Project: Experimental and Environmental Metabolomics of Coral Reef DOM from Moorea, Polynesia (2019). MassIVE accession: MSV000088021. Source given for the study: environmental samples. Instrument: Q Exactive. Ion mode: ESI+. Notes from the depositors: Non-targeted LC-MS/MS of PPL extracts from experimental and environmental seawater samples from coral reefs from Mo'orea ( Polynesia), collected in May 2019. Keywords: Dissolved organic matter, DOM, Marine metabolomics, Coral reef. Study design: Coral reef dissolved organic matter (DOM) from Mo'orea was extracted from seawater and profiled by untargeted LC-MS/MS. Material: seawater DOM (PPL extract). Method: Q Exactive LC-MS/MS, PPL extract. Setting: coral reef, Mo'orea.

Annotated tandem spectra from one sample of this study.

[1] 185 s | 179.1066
STRONG (> 20 %):
89.060; 117.091; 121.065 [C8H9O+ (C3H6O lost)]; 179.106 [C11H15O2+ precursor]
MEDIUM (5–20 %):
95.085 [C7H11+ (C4H4O2 lost)]; 105.070 [C8H9+ (C3H6O2 lost)]; 109.065 [C7H9O+ (C4H6O lost)]; 119.086 [C9H11+ (C2H4O2 lost)]; 133.065 [C9H9O+ (C2H6O lost)]; 133.086; 133.101 [C10H13+ (CH2O2 lost)]; 137.096 [C9H13O+ (C2H2O lost)]; 161.096 [C11H13O+ (H2O lost)]
WEAK (≤ 5 %):
151.075 [C9H11O2+ (C2H4 lost)]
Identity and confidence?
The ion is C11H15O2+. Estimated probability 1.00.

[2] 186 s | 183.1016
STRONG (> 20 %):
93.070 [C7H9+ (C3H6O3 lost)]; 95.086 [C7H11+ (C3H4O3 lost)]; 97.065 [C6H9O+ (C4H6O2 lost)]; 99.044 [C5H7O2+ (C5H8O lost)]; 123.080; 125.060 [C7H9O2+ (C3H6O lost)]; 127.075 [C7H11O2+ (C3H4O lost)]; 137.096 [C9H13O+ (CH2O2 lost)]; 155.107 [C9H15O2+ (CO lost)]; 165.091 [C10H13O2+ (H2O lost)]; 183.101 [C10H15O3+ precursor]
MEDIUM (5–20 %):
119.086 [C9H11+ (CH2O2 + H2O lost)]; 141.091 [C8H13O2+ (C2H2O lost)]; 147.080 [C10H11O+ (2 H2O lost)]
Best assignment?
The ion is C10H15O3+. Estimated probability 1.00.

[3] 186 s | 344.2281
STRONG (> 20 %):
89.060 [C4H9O2+ from *CCOCCO]; 133.086 [C6H13O3+ from *CCOCCOCCO]; 327.202 [C14H31O8+ (NH3 lost)]
MEDIUM (5–20 %):
177.112 [C8H17O4+ from *CCOCCOCCOCCO]
WEAK (≤ 5 %):
239.149; 283.175
Which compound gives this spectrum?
heptaethylene glycol, OCCOCCOCCOCCOCCOCCOCCO; C14H30O8, [M+NH4]+. No standard was run. Class: Organooxygen compounds. Estimated probability 0.95.
Possible structures for C14H30O8 [M+NH4]+ (probability): heptaethylene glycol, OCCOCCOCCOCCOCCOCCOCCO: 0.95; something else: 0.05
